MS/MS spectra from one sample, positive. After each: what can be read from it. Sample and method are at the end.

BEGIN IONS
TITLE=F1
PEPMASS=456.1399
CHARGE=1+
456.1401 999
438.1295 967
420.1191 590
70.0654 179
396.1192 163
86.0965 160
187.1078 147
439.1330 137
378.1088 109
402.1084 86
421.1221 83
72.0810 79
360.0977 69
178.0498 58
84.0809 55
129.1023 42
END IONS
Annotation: Main product ions: 438.1295 C22H20N3O7+, 420.1191 C22H18N3O6+. Ion formula probably C22H22N3O8+. tR 2.5 min.

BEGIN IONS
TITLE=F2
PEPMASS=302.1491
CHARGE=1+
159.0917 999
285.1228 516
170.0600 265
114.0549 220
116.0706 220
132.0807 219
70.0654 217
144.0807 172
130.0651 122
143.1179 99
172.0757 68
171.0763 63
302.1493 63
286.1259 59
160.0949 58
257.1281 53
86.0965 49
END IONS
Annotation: The precursor loses H3N (ammonia) to 285.1228, CH3NO (formamide (or NH3 + CO)) to 257.1281. Characteristic ions: 159.0917 tryptophan immonium. [M+H]+ of C16H19N3O3. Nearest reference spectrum trp-pro, NC(Cc1c[nH]c2ccccc12)C(=O)N1CCCC1C(=O)O; the fit is partial, so an isomer is as likely. Belongs to Organic acids and derivatives > Carboxylic acids and derivatives. tR 2.5 min.

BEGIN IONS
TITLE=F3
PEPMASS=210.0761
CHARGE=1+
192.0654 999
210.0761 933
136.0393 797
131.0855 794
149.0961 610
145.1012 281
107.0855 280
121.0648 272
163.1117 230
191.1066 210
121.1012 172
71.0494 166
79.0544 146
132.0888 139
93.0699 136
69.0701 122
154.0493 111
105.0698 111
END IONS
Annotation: Ion formula C10H12NO4+; adduct and structure open. This ion alone may not settle the call. tR 2.4 min.

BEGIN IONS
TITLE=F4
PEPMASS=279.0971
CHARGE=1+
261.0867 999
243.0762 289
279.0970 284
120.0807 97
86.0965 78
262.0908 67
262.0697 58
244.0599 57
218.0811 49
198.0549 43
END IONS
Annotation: Peaks explained: 261.0867 C13H13N2O4+, 243.0762 C13H11N2O3+, 120.0807 C8H10N+. Ion formula C13H15N2O5+; adduct and structure open. tR 2.4 min.

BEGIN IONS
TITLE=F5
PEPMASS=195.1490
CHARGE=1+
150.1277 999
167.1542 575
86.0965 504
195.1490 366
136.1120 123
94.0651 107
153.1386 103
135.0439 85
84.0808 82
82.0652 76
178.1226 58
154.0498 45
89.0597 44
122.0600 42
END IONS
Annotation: Main product ions: 167.1542 C10H19N2+, 150.1277 C10H16N+, 136.1120 C9H14N+, 86.0965 C5H12N+. Ion formula C11H19N2O+; adduct and structure open. tR 2.4 min.

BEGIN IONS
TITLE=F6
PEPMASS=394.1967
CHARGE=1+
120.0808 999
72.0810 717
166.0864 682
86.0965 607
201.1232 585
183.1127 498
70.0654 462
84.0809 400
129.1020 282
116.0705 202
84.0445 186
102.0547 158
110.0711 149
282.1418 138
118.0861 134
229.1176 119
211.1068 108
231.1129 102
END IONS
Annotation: Main product ions: 120.0808 C8H10N+, 72.0810 C4H10N+. Ion C19H28N3O6+, likely [M+H]+ of C19H27N3O6; structure open. tR 2.4 min.
Ranked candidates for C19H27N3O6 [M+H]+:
  0.47 Val-Glu-Phe, CC(C)C(N)C(=O)NC(CCC(=O)O)C(=O)NC(Cc1ccccc1)C(=O)O
  0.18 Glu-Val-Phe, CC(C)C(NC(=O)C(N)CCC(=O)O)C(=O)NC(Cc1ccccc1)C(=O)O
  0.35 other

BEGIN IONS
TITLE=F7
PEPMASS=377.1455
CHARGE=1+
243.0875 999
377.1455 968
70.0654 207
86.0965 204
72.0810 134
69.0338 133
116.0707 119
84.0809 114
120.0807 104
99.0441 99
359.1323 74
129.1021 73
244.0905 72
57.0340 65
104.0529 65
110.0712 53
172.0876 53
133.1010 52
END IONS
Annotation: Fragment formulas: 243.0875 C12H11N4O2+, 69.0338 C4H5O+. Formula C17H20N4O6, ion [M+H]+. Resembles Riboflavin (Cc1cc2nc3c(=O)[nH]c(=O)nc-3n(CC(O)C(O)C(O)CO)c2cc1C) but not peak for peak; possibly an isomer. Belongs to Organoheterocyclic compounds > Pteridines and derivatives. tR 2.5 min.

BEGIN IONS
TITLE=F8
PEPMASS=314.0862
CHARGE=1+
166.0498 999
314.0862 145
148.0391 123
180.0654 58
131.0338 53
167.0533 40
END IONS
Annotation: Peaks explained: 180.0654 C9H10NO3+, 166.0498 C8H8NO3+, 148.0391 C8H6NO2+. C13H15NO8, [M+H]+: CC(O)(CC(Nc1cc(C(=O)O)ccc1O)C(=O)O)C(=O)O or an isomer (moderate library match). tR 2.4 min.

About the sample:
Sample origin: Homo sapiens
Acquired on: Q Exactive
Preparation in this study: Stool (about 30 mg) extracted; C18 reversed-phase LC-MS/MS, positive mode, Q Exactive; 5 µL injection.
Material: feces
Clinical group: inflammatory bowel disease
Method: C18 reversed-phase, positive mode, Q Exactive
Project: SEED - Hyperbaric
Repository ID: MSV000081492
